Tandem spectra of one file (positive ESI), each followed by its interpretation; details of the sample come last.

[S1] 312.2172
intense | 85.0282 [C4H5O2+]
moderate | 180.0878
faint | 60.0805 [C3H10N+]; 67.0540 [C5H7+]; 81.0696; 109.1009 [C8H13+]; 120.0805 [C8H10N+]; 144.1017; 219.0569; 312.2172 [precursor]
Which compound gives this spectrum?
Fragments are those of a acylcarnitine. Mass fits CAR 10:2, C17H29NO4, as [M+H]+. RT 322 s. Energy setting: 35.

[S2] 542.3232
intense | 104.1067 [C5H14NO+]; 184.0732
moderate | 86.0962 [C5H12N+]
faint | 124.9996; 146.9816 [C2H5NaO4P+]; 483.2485; 542.3246 [precursor]
Annotation?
Composition C26H50NNaO7P+; not identified further. This ion alone may not settle the call. RT 326 s. Energy setting: 35.

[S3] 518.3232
intense | 104.1067 [C5H14NO+]; 184.0732
moderate | 86.0962 [C5H12N+]
faint | 60.0805; 124.9996; 146.9816 [C2H5NaO4P+]; 313.2738; 459.2496; 518.3239 [precursor]
What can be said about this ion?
Composition C24H50NNaO7P+; not identified further. This ion alone may not settle the call. RT 327 s. Energy setting: 35.

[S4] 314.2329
intense | 85.0281 [C4H5O2+]
faint | 60.0805 [C3H10N+]
What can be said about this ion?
Composition C17H32NO4+; not identified further. Class: Fatty Acyls. RT 328 s. Energy setting: 35.

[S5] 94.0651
intense | 94.0648 [precursor]
moderate | 79.0414 [C5H5N+•]
faint | 41.0384 [C3H5+ (C3H3N lost)]; 42.0337 [C2H4N+ (C4H4 lost)]; 52.0305; 53.0384 [C4H5+ (C2H3N lost)]; 65.0383 [C5H5+ (CH3N lost)]; 67.0539 [C5H7+ (HCN lost)]; 78.0335 [C5H4N+ (CH4 lost)]; 80.0491 [C5H6N+ (CH2 lost)]
Identity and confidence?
Composition C6H8N+; not identified further. RT 330 s. Energy setting: 35.

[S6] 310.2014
intense | 85.0281 [C4H5O2+]
faint | 60.0805 [C3H10N+]; 79.0539 [C6H7+]; 81.0695; 93.0695 [C7H9+]; 121.1008 [C9H13+]; 310.2008 [precursor]
Annotation?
Composition C17H28NO4+; not identified further. RT 333 s. Energy setting: 35.

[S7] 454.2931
intense | 104.1066 [C5H14NO+]; 313.2736 [C19H37O3+]
moderate | 57.0696 [C4H9+]; 86.0961 [C5H12N+]; 184.0730 [C5H15NO4P+]
faint | 71.0852 [C5H11+]; 81.0696 [C6H9+]; 85.1009 [C6H13+]; 95.0852 [C7H11+]; 124.9995 [C2H6O4P+]
What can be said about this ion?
Composition C21H45NO7P+; not identified further. RT 333 s. Energy setting: 35.

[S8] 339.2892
intense | 55.0540 [C4H7+]; 67.0540 [C5H7+]; 69.0696 [C5H9+]; 81.0696 [C6H9+]; 83.0852 [C6H11+]; 95.0852 [C7H11+]; 339.2885 [precursor]
moderate | 57.0696 [C4H9+]; 93.0696 [C7H9+]; 97.1009 [C7H13+]
What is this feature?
Composition C21H39O3+; not identified further. Class: Glycerolipids. May be an in-source fragment. RT 335 s. Energy setting: 35.

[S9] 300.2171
intense | 85.0281 [C4H5O2+]
faint | 60.0805 [C3H10N+]; 69.0696 [C5H9+]; 111.1165 [C8H15+]; 139.1114 [C9H15O+]; 300.2165 [precursor]
What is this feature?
[M+H]+ of CAR 9:1, C16H29NO4 (rule-based lipid annotation). The chain is known only by its carbons and double bonds. RT 335 s. Energy setting: 35.

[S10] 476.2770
intense | 62.0598 [C2H8NO+]; 335.2574 [C21H35O3+]
moderate | 67.0540 [C5H7+]; 79.0540 [C6H7+]; 81.0695 [C6H9+]; 93.0695 [C7H9+]; 95.0852 [C7H11+]; 107.0852 [C8H11+]; 304.2634 [C20H34NO+]; 313.2726 [C19H37O3+]
Annotation?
Lipid LPE 18:3 (C23H42NO7P, [M+H]+); chains and positions are not fixed. RT 337 s. Energy setting: 35.

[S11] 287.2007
intense | 149.0594 [C9H9O2+]; 163.0750 [C10H11O2+]; 165.0906 [C10H13O2+]; 191.1063 [C12H15O2+ (C7H12 lost)]
moderate | 55.0540 [C4H7+]; 69.0696 [C5H9+]; 109.1008 [C8H13+]; 175.0750 [C11H11O2+]; 205.1219 [C13H17O2+ (C6H10 lost)]; 217.1219 [C14H17O2+ (C5H10 lost)]
Best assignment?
Composition C19H27O2+; not identified further. RT 347 s. Energy setting: 35.

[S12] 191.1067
intense | 41.0384 [C3H5+]; 103.0539 [C8H7+ (C4H8O2 lost)]; 131.0486 [C9H7O+ (C3H8O lost)]; 149.0592 [C9H9O2+ (C3H6 lost)]; 191.1059 [precursor]
moderate | 43.0541 [C3H7+]; 45.0333 [C2H5O+]; 145.0531
What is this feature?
Composition C12H15O2+; not identified further. RT 347 s. Energy setting: 35.

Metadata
Species: Homo sapiens
Mass spectrometer: Thermo Orbitrap Fusion Lumos Tribrid
Time: day 28 after CAR T infusion
Material: bone marrow serum
Method: HILIC positive
Clinical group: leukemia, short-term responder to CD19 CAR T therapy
Treatment: CD19 CAR T cell therapy
Sample metadata: sample source: Bone marrow serum
Project: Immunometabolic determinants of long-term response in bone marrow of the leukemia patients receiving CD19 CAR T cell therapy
